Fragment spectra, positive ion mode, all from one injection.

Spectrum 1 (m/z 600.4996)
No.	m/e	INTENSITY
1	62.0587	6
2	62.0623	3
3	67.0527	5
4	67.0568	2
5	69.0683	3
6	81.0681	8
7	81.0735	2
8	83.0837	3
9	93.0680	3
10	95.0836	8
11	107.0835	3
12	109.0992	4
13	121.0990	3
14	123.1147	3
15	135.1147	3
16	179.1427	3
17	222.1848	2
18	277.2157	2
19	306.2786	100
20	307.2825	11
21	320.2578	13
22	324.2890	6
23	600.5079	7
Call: Unknown. Retention 9.8 min.

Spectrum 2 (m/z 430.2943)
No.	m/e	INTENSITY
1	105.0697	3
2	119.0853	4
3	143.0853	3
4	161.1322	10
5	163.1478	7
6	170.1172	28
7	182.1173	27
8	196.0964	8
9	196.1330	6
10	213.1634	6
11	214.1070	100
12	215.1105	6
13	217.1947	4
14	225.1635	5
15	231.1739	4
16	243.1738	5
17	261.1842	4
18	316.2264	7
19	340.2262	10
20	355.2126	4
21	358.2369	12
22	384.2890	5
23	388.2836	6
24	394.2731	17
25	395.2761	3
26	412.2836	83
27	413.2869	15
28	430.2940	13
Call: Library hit: CCC(C)c1c(O)c(C(=O)C2C3C(C)CC(C)CC3C=CC2C2(C)OC2C)c(O)n1C; C26H39NO4; [M+H]+. A positional isomer or stereoisomer could give the same spectrum. Retention 9.8 min.
Fragment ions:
105.0697: C8H9+
119.0853: C9H11+
143.0853: C11H11+
161.1322: C12H17+
163.1478: C12H19+
170.1172: C9H16NO2+ (*c1c(O)c(C(C)CC)n(C)c1O)
182.1173: C10H16NO2+
196.0964: C10H14NO3+ (*C(=O)c1c(O)c(C(C)CC)n(C)c1O)
196.1330: C11H18NO2+
213.1634: C16H21+
214.1070: C10H16NO4+
217.1947: C16H25+
225.1635: C17H21+
231.1739: C16H23O+
243.1738: C17H23O+
261.1842: C17H25O2+ (*C(=O)C1C2C(C)CC(C)CC2C=CC1C1(C)OC1C)
316.2264: C20H30NO2+
340.2262: C22H30NO2+ loss of C4H10O2
358.2369: C22H32NO3+ (*C1C=CC2CC(C)CC(C)C2C1C(=O)c1c(O)c(C(C)CC)n(C)c1O)
384.2890: C25H38NO2+ loss of CH2O2
388.2836: C24H38NO3+ loss of C2H2O
394.2731: C26H36NO2+ loss of 2 H2O
412.2836: C26H38NO3+ loss of H2O
430.2940: C26H40NO4+ (precursor)

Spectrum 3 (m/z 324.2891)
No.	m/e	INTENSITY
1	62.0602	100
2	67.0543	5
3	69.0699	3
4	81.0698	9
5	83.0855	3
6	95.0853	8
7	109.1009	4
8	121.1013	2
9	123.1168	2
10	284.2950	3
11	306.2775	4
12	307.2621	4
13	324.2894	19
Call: [M+H]+ of NAE 18:2, C20H37NO2. Confidence 0.98. Retention 9.8 min.
Fragment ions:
62.0602: C2H8NO+
67.0543: C5H7+
81.0698: C6H9+
95.0853: C7H11+
109.1009: C8H13+
307.2621: C20H35O2+ loss of NH3
324.2894: C20H38NO2+ (precursor)

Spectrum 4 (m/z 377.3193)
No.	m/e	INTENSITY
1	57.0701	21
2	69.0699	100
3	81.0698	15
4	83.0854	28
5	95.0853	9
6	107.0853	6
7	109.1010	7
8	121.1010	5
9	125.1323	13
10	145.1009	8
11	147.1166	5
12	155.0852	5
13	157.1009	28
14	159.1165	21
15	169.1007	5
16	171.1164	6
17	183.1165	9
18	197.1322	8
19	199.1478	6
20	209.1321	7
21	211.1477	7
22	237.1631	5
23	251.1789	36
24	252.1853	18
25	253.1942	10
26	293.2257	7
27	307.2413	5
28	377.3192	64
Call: Ion formula C28H41+; adduct and structure open. Likely class: Steroids and steroid derivatives. Confidence 1.00. Retention 9.8 min.
Fragment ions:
57.0701: C4H9+
69.0699: C5H9+
81.0698: C6H9+
83.0854: C6H11+
95.0853: C7H11+
107.0853: C8H11+
109.1010: C8H13+
121.1010: C9H13+
125.1323: C9H17+
145.1009: C11H13+
147.1166: C11H15+
155.0852: C12H11+
157.1009: C12H13+
159.1165: C12H15+
169.1007: C13H13+
171.1164: C13H15+
183.1165: C14H15+
197.1322: C15H17+
199.1478: C15H19+
209.1321: C16H17+
211.1477: C16H19+
237.1631: C18H21+
251.1789: C19H23+
253.1942: C19H25+
293.2257: C22H29+ loss of C6H12
307.2413: C23H31+ loss of C5H10
377.3192: C28H41+ (precursor)

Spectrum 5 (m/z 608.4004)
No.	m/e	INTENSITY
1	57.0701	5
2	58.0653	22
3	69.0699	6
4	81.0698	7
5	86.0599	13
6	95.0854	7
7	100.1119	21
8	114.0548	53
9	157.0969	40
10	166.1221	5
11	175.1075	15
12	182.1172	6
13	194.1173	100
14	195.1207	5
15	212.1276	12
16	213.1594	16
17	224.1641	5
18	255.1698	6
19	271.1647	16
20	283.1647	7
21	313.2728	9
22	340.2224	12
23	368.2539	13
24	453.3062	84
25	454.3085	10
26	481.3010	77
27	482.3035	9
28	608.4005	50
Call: Likely formula C31H53N5O7 ([M+H]+, ion C31H54N5O7+). Likely class: Peptidomimetics. Confidence 0.99. Retention 9.8 min.
Fragment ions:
57.0701: C4H9+
58.0653: C3H8N+
69.0699: C5H9+
81.0698: C6H9+
86.0599: C4H8NO+
95.0854: C7H11+
100.1119: C6H14N+
114.0548: C5H8NO2+
157.0969: C7H13N2O2+
166.1221: C10H16NO+
175.1075: C7H15N2O3+
182.1172: C10H16NO2+
194.1173: C11H16NO2+
212.1276: C11H18NO3+
213.1594: C11H21N2O2+
224.1641: C13H22NO2+
255.1698: C13H23N2O3+
271.1647: C13H23N2O4+
283.1647: C14H23N2O4+
313.2728: C19H37O3+
340.2224: C17H30N3O4+
368.2539: C19H34N3O4+
453.3062: C23H41N4O5+
481.3010: C24H41N4O6+
608.4005: C31H54N5O7+ (precursor)
Ranked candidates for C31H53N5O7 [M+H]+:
CCC(C)C1NC(=O)C2CCCN2C(=O)C(C(C)CC)OC(=O)CCNC(=O)C(C)N(C)C(=O)C(C(C)CC)N(C)C1=O: 7%
CCC(C)C1N=C(O)C2CCCN2C(=O)C(CC(C)C)OC(=O)CCN=C(O)C(C)N(C)C(=O)C(C(C)CC)N(C)C1=O: 6%
other: 87%

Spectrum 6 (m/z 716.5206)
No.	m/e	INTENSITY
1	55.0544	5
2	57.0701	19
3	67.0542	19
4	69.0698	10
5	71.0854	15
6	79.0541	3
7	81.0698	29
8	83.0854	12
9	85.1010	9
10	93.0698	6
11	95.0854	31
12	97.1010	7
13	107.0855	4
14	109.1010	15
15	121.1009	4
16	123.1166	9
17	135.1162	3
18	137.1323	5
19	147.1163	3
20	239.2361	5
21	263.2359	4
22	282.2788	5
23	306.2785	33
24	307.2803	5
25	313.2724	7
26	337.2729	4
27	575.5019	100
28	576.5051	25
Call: Level 3: PE 34:2 | C39H74NO8P | [M+H]+. Sum composition; the individual chains are not resolved. Retention 9.8 min.
Fragment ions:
55.0544: C4H7+
57.0701: C4H9+
67.0542: C5H7+
69.0698: C5H9+
71.0854: C5H11+
81.0698: C6H9+
83.0854: C6H11+
85.1010: C6H13+
93.0698: C7H9+
95.0854: C7H11+
97.1010: C7H13+
109.1010: C8H13+
121.1009: C9H13+
123.1166: C9H15+
137.1323: C10H17+
239.2361: C16H31O+
263.2359: C18H31O+
282.2788: C18H36NO+
306.2785: C20H36NO+
313.2724: C19H37O3+
575.5019: C37H67O4+

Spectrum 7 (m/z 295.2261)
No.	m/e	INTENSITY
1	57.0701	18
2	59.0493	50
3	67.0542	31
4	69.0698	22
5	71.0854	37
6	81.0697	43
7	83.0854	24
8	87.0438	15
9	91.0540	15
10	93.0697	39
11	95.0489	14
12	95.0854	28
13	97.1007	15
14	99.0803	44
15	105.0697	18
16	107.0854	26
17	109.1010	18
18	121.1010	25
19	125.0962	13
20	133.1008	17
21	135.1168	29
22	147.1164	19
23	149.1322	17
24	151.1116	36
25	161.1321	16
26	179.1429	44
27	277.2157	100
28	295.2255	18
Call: Likely formula C18H30O3 ([M+H]+, ion C18H31O3+). Confidence 0.99. Retention 9.8 min.
Fragment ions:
57.0701: C4H9+
59.0493: C3H7O+
67.0542: C5H7+
69.0698: C5H9+
71.0854: C5H11+
81.0697: C6H9+
83.0854: C6H11+
87.0438: C4H7O2+
91.0540: C7H7+
93.0697: C7H9+
95.0489: C6H7O+
95.0854: C7H11+
97.1007: C7H13+
99.0803: C6H11O+
105.0697: C8H9+
107.0854: C8H11+
109.1010: C8H13+
121.1010: C9H13+
125.0962: C8H13O+
133.1008: C10H13+
135.1168: C10H15+
147.1164: C11H15+
149.1322: C11H17+
151.1116: C10H15O+
161.1321: C12H17+
179.1429: C12H19O+
277.2157: C18H29O2+ loss of H2O
295.2255: C18H31O3+ (precursor)

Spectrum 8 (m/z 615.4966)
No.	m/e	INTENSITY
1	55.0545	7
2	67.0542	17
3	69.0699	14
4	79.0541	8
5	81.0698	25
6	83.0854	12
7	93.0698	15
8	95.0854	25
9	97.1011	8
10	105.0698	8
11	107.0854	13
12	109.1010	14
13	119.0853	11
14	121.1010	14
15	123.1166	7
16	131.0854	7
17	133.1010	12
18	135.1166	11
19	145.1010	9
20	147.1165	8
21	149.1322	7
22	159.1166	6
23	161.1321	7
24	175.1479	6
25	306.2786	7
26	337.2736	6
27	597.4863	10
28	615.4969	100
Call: Ion formula C39H67O5+; adduct and structure open. Likely class: Glycerolipids. Confidence 0.99. Retention 9.8 min.
Fragment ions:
55.0545: C4H7+
67.0542: C5H7+
69.0699: C5H9+
79.0541: C6H7+
81.0698: C6H9+
83.0854: C6H11+
93.0698: C7H9+
95.0854: C7H11+
97.1011: C7H13+
105.0698: C8H9+
107.0854: C8H11+
109.1010: C8H13+
119.0853: C9H11+
121.1010: C9H13+
123.1166: C9H15+
131.0854: C10H11+
133.1010: C10H13+
135.1166: C10H15+
145.1010: C11H13+
147.1165: C11H15+
149.1322: C11H17+
159.1166: C12H15+
161.1321: C12H17+
175.1479: C13H19+
337.2736: C21H37O3+
597.4863: C39H65O4+ loss of H2O
615.4969: C39H67O5+ (precursor)

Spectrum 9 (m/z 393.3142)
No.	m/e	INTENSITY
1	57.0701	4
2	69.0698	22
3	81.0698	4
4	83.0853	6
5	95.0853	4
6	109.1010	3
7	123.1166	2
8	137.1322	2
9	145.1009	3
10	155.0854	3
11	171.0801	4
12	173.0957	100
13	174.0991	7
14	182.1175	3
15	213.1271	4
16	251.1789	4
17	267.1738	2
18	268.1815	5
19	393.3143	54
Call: Ion formula C28H41O+; adduct and structure open. Likely class: Steroids and steroid derivatives. Confidence 0.97. Retention 9.8 min.
Fragment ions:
57.0701: C4H9+
69.0698: C5H9+
83.0853: C6H11+
173.0957: C12H13O+
251.1789: C19H23+
393.3143: C28H41O+ (precursor)

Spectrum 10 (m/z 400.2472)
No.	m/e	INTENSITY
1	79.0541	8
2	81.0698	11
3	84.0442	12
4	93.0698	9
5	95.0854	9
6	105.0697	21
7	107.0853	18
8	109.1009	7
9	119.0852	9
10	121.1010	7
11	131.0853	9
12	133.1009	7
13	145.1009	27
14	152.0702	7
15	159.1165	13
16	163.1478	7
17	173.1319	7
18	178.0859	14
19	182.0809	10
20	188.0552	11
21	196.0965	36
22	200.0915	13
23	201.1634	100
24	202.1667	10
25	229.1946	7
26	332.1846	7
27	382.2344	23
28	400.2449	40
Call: Level 3: C24H33NO4 | [M+H]+ | Altersetin or isomer | CC=CC=CC1C=CC2CC(C)CCC2C1(C)C(O)=C1C(=O)C(C(C)O)N=C1O Could also be CC=CC=CC1C=CC2CC(C)CCC2C1(C)C(=O)c1c(O)[nH]c(C(C)O)c1O. Retention 9.8 min.
Fragment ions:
79.0541: C6H7+
81.0698: C6H9+
84.0442: C4H6NO+
93.0698: C7H9+
95.0854: C7H11+
105.0697: C8H9+
107.0853: C8H11+
109.1009: C8H13+
119.0852: C9H11+
121.1010: C9H13+
131.0853: C10H11+
133.1009: C10H13+
145.1009: C11H13+
152.0702: C8H10NO2+
159.1165: C12H15+
163.1478: C12H19+
173.1319: C13H17+
178.0859: C10H12NO2+
182.0809: C9H12NO3+
196.0965: C10H14NO3+
201.1634: C15H21+
332.1846: C19H26NO4+ loss of C5H8
400.2449: C24H34NO4+ (precursor)

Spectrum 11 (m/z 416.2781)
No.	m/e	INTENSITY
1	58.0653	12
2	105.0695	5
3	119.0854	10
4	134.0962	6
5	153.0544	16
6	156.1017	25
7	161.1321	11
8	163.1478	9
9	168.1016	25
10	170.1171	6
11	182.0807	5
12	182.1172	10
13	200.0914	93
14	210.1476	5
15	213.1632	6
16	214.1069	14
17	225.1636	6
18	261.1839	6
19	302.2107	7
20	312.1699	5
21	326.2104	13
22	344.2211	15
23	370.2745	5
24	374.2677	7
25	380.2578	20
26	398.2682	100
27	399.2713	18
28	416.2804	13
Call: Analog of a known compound (CCC(C)c1c(O)c(C(=O)C2C3C(C)CC(C)CC3C=CC2C2(C)OC2C)c(O)n1C); mass difference -14.0157, -CH2. Formula C25H37NO4, [M+H]+. Likely change: one CH2 fewer (demethylated form or lower homolog). The link is tentative. Retention 9.9 min.
Fragment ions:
105.0695: C8H9+
119.0854: C9H11+
156.1017: C8H14NO2+
161.1321: C12H17+
163.1478: C12H19+
168.1016: C9H14NO2+
170.1171: C9H16NO2+
182.0807: C9H12NO3+
182.1172: C10H16NO2+
200.0914: C9H14NO4+
210.1476: C12H20NO2+
213.1632: C16H21+
214.1069: C10H16NO4+
225.1636: C17H21+
261.1839: C17H25O2+
302.2107: C19H28NO2+
326.2104: C21H28NO2+ loss of C4H10O2
344.2211: C21H30NO3+ loss of C4H8O
370.2745: C24H36NO2+ loss of CH2O2
374.2677: C23H36NO3+ loss of C2H2O
380.2578: C25H34NO2+ loss of 2 H2O
398.2682: C25H36NO3+ loss of H2O
416.2804: C25H38NO4+ (precursor)

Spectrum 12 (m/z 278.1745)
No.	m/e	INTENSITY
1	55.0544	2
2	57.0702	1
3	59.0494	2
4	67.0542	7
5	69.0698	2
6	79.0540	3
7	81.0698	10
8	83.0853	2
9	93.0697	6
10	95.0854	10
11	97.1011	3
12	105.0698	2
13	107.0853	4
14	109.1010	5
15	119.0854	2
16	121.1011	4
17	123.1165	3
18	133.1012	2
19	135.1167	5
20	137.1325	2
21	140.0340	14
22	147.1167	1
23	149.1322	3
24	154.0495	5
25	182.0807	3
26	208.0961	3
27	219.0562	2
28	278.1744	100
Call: Likely formula C16H23NO3 ([M+H]+, ion C16H24NO3+). Confidence 0.98. Retention 9.9 min.
Fragment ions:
55.0544: C4H7+
57.0702: C4H9+
59.0494: C3H7O+
67.0542: C5H7+
69.0698: C5H9+
79.0540: C6H7+
81.0698: C6H9+
83.0853: C6H11+
93.0697: C7H9+
95.0854: C7H11+
97.1011: C7H13+
105.0698: C8H9+
107.0853: C8H11+
109.1010: C8H13+
119.0854: C9H11+
121.1011: C9H13+
123.1165: C9H15+
133.1012: C10H13+
135.1167: C10H15+
137.1325: C10H17+
140.0340: C6H6NO3+
147.1167: C11H15+
149.1322: C11H17+
154.0495: C7H8NO3+
182.0807: C9H12NO3+ loss of C7H12
208.0961: C11H14NO3+ loss of C5H10
278.1744: C16H24NO3+ (precursor)
Ranked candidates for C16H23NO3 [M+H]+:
Cordypyridone B, C=CC1(C)CC(C)CC(C)C1c1c(O)ccn(O)c1=O: 18%
CC1CC(C)C2c3c(ccn(O)c3=O)OC(C)C2(C)C1: 8%
Asperpyridone A, COn1ccc2c(c1=O)C1C(C)CC(C)CC1C(C)O2: 4%
Hypocrellutin A, CC1CC(C)C2c3c(ccn(O)c3=O)OC(C)(C1)C2C: 4%
Methyl pyridoxatin, C=CC1CC(C)CC(C)C1c1c(O)ccn(OC)c1=O: 3%
other: 63%

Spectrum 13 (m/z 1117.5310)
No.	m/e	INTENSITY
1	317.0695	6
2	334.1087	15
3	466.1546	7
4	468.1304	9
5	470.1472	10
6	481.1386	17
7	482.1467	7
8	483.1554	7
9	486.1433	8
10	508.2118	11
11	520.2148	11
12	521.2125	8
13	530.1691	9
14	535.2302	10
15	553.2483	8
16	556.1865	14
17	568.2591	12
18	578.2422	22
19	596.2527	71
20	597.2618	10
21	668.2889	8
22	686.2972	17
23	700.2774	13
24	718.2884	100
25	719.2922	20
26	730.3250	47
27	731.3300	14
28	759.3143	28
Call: No annotation. Retention 9.9 min.

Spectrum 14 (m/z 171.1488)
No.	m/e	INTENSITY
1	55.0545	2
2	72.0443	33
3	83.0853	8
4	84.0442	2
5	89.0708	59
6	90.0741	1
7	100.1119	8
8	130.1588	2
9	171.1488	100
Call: Likely formula C9H18N2O ([M+H]+, ion C9H19N2O+). Confidence 0.89. Retention 9.9 min.
Fragment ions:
72.0443: C3H6NO+ loss of C6H13N
83.0853: C6H11+ loss of C3H8N2O
89.0708: C3H9N2O+ loss of C6H10
100.1119: C6H14N+ loss of C3H5NO
171.1488: C9H19N2O+ (precursor)
Ranked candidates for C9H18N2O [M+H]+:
3-Cyclohexyl-1,1-dimethylurea, CN(C)C(=O)NC1CCCCC1: 28%
other: 72%

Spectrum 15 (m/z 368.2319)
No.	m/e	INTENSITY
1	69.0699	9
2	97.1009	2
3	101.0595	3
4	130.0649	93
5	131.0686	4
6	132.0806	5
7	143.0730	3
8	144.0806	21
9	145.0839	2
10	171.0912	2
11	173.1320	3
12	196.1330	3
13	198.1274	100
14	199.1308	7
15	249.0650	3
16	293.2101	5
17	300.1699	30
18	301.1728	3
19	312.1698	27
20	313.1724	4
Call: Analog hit: Tryprostatin B | CC(C)=CCc1[nH]c2ccccc2c1CC1NC(=O)C2CCCN2C1=O | [M+H]+ | delta +16.0313 | +CH4. Likely C22H29N3O2, observed as [M+H]+. The formula is firmer than the structure. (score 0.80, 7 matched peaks). Retention 9.9 min.
Fragment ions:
69.0699: C5H9+
130.0649: C9H8N+
171.0912: C11H11N2+
198.1274: C14H16N+
300.1699: C17H22N3O2+ loss of C5H8
312.1698: C18H22N3O2+ loss of C4H8

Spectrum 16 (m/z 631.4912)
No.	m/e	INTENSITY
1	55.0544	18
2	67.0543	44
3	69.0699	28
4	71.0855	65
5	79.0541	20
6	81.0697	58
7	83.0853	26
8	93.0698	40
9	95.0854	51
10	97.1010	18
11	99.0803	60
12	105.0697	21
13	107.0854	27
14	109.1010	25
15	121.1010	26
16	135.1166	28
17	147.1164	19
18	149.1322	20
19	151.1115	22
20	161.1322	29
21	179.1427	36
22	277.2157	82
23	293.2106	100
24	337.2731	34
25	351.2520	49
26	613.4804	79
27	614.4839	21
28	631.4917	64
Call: Likely formula C39H66O6 ([M+H]+, ion C39H67O6+). Likely class: Glycerolipids. Confidence 0.97. Retention 9.9 min.
Fragment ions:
55.0544: C4H7+
67.0543: C5H7+
69.0699: C5H9+
71.0855: C5H11+
79.0541: C6H7+
81.0697: C6H9+
83.0853: C6H11+
93.0698: C7H9+
95.0854: C7H11+
97.1010: C7H13+
99.0803: C6H11O+
105.0697: C8H9+
107.0854: C8H11+
109.1010: C8H13+
121.1010: C9H13+
135.1166: C10H15+
147.1164: C11H15+
149.1322: C11H17+
151.1115: C10H15O+
161.1322: C12H17+
179.1427: C12H19O+
277.2157: C18H29O2+
293.2106: C18H29O3+
337.2731: C21H37O3+
351.2520: C21H35O4+
613.4804: C39H65O5+ loss of H2O
631.4917: C39H67O6+ (precursor)

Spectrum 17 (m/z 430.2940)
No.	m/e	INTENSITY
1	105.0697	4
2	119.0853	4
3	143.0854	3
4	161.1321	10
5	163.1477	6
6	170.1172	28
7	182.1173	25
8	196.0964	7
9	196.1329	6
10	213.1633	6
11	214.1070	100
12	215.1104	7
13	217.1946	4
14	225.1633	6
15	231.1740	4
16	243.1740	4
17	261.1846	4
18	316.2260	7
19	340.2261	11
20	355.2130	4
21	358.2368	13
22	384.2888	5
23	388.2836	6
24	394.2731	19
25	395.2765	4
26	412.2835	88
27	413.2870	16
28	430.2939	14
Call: Level 2: C26H39NO4 | [M+H]+ | C(=O)(c1c(O)c(C(C)CC)n(C)c1O)C1C2C(C)CC(C)CC2C=CC1C1(C)OC1C. Retention 9.9 min.
Fragment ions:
105.0697: C8H9+
119.0853: C9H11+
143.0854: C11H11+
161.1321: C12H17+
163.1477: C12H19+
170.1172: C9H16NO2+ (*c1c(O)c(C(C)CC)n(C)c1O)
182.1173: C10H16NO2+
196.0964: C10H14NO3+ (*C(=O)c1c(O)c(C(C)CC)n(C)c1O)
196.1329: C11H18NO2+
213.1633: C16H21+
214.1070: C10H16NO4+
217.1946: C16H25+
225.1633: C17H21+
231.1740: C16H23O+
243.1740: C17H23O+
261.1846: C17H25O2+ (*C(=O)C1C2C(C)CC(C)CC2C=CC1C1(C)OC1C)
316.2260: C20H30NO2+
340.2261: C22H30NO2+ loss of C4H10O2
358.2368: C22H32NO3+ (*C1C=CC2CC(C)CC(C)C2C1C(=O)c1c(O)c(C(C)CC)n(C)c1O)
384.2888: C25H38NO2+ loss of CH2O2
388.2836: C24H38NO3+ loss of C2H2O
394.2731: C26H36NO2+ loss of 2 H2O
412.2835: C26H38NO3+ loss of H2O
430.2939: C26H40NO4+ (precursor)

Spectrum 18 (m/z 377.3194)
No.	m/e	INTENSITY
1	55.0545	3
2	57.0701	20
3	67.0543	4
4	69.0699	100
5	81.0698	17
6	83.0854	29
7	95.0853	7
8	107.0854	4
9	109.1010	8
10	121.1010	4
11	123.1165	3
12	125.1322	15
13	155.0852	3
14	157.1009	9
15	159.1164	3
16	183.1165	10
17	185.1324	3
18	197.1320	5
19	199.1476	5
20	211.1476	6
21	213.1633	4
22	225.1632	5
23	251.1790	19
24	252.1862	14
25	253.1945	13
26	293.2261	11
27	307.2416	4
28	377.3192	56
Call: Ion formula C28H41+; adduct and structure open. Likely class: Steroids and steroid derivatives. Confidence 1.00. Retention 10.0 min.
Fragment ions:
57.0701: C4H9+
69.0699: C5H9+
81.0698: C6H9+
83.0854: C6H11+
95.0853: C7H11+
109.1010: C8H13+
125.1322: C9H17+
157.1009: C12H13+
183.1165: C14H15+
197.1320: C15H17+
199.1476: C15H19+
211.1476: C16H19+
213.1633: C16H21+
225.1632: C17H21+
251.1790: C19H23+
252.1862: C19H24+•
253.1945: C19H25+
293.2261: C22H29+ loss of C6H12
377.3192: C28H41+ (precursor)

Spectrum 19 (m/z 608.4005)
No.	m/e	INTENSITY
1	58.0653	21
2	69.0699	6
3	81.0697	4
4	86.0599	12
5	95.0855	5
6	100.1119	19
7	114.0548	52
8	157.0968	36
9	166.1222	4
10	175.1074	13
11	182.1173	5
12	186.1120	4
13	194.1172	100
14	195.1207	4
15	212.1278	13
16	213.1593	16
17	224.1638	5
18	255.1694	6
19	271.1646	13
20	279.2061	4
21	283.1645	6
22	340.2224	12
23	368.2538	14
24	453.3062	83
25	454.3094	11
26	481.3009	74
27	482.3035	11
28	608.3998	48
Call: Likely formula C31H53N5O7 ([M+H]+, ion C31H54N5O7+). Likely class: Peptidomimetics. Confidence 1.00. Retention 10.0 min.
Fragment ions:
58.0653: C3H8N+
69.0699: C5H9+
81.0697: C6H9+
86.0599: C4H8NO+
95.0855: C7H11+
100.1119: C6H14N+
114.0548: C5H8NO2+
157.0968: C7H13N2O2+
166.1222: C10H16NO+
175.1074: C7H15N2O3+
182.1173: C10H16NO2+
194.1172: C11H16NO2+
212.1278: C11H18NO3+
213.1593: C11H21N2O2+
224.1638: C13H22NO2+
255.1694: C13H23N2O3+
271.1646: C13H23N2O4+
283.1645: C14H23N2O4+
340.2224: C17H30N3O4+
368.2538: C19H34N3O4+
453.3062: C23H41N4O5+
481.3009: C24H41N4O6+
608.3998: C31H54N5O7+ (precursor)
Ranked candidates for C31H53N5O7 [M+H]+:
CCC(C)C1NC(=O)C2CCCN2C(=O)C(C(C)CC)OC(=O)CCNC(=O)C(C)N(C)C(=O)C(C(C)CC)N(C)C1=O: 7%
CCC(C)C1N=C(O)C2CCCN2C(=O)C(CC(C)C)OC(=O)CCN=C(O)C(C)N(C)C(=O)C(C(C)CC)N(C)C1=O: 6%
other: 87%

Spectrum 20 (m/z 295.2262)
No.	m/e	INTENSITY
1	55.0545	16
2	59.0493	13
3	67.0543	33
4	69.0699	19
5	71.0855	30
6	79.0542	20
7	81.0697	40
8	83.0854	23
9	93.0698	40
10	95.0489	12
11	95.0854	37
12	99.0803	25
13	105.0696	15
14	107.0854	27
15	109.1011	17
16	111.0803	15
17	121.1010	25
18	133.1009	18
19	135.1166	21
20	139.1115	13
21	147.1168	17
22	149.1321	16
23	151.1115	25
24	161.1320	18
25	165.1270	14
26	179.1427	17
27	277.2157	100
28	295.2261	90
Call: Ion formula C18H31O3+; adduct and structure open. Confidence 1.00. Retention 10.0 min.
Fragment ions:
55.0545: C4H7+
59.0493: C3H7O+
67.0543: C5H7+
69.0699: C5H9+
71.0855: C5H11+
79.0542: C6H7+
81.0697: C6H9+
83.0854: C6H11+
93.0698: C7H9+
95.0489: C6H7O+
95.0854: C7H11+
99.0803: C6H11O+
105.0696: C8H9+
107.0854: C8H11+
109.1011: C8H13+
111.0803: C7H11O+
121.1010: C9H13+
133.1009: C10H13+
135.1166: C10H15+
139.1115: C9H15O+
147.1168: C11H15+
149.1321: C11H17+
151.1115: C10H15O+
161.1320: C12H17+
165.1270: C11H17O+
179.1427: C12H19O+
277.2157: C18H29O2+ loss of H2O
295.2261: C18H31O3+ (precursor)

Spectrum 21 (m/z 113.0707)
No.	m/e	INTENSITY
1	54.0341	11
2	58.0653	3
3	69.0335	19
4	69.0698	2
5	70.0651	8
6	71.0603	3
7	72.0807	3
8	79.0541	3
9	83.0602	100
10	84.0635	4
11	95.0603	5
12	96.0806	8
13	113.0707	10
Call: Likely formula C5H8N2O ([M+H]+, ion C5H9N2O+). Confidence 0.92. Retention 10.0 min.
Fragment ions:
54.0341: C3H4N+ loss of C2H5NO
69.0335: C4H5O+ loss of CH4N2
70.0651: C4H8N+ loss of HNCO
83.0602: C4H7N2+ loss of CH2O
95.0603: C5H7N2+ loss of H2O
113.0707: C5H9N2O+ (precursor)
Ranked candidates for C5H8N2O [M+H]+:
2H-pyrimidin-1-ylmethanol, OCN1C=CC=NC1: 28%
other: 72%

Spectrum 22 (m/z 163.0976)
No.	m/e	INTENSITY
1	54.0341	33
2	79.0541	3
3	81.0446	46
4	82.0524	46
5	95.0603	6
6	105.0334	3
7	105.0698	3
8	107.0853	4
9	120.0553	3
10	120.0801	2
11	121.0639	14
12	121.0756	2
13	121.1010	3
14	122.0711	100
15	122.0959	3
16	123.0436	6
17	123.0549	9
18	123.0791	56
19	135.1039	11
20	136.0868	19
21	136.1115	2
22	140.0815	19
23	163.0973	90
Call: Ion formula C8H11N4+; adduct and structure open. Confidence 1.00. Retention 10.0 min.
Fragment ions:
54.0341: C3H4N+
81.0446: C4H5N2+ loss of C4H6N2
95.0603: C5H7N2+ loss of C3H4N2
121.0639: C6H7N3+•
122.0711: C6H8N3+ loss of C2H3N
123.0791: C6H9N3+•
136.0868: C7H10N3+ loss of HCN
163.0973: C8H11N4+ (precursor)

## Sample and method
Source given for the study: Alternaria
MS platform: Q Exactive
Time: 3 weeks
Extract: ethyl acetate
Material: fungal culture extract
Method: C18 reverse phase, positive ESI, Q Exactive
Data set: Chemical and Genetic Fungal Diversity
Keywords: LCMS, ALTERNARIA
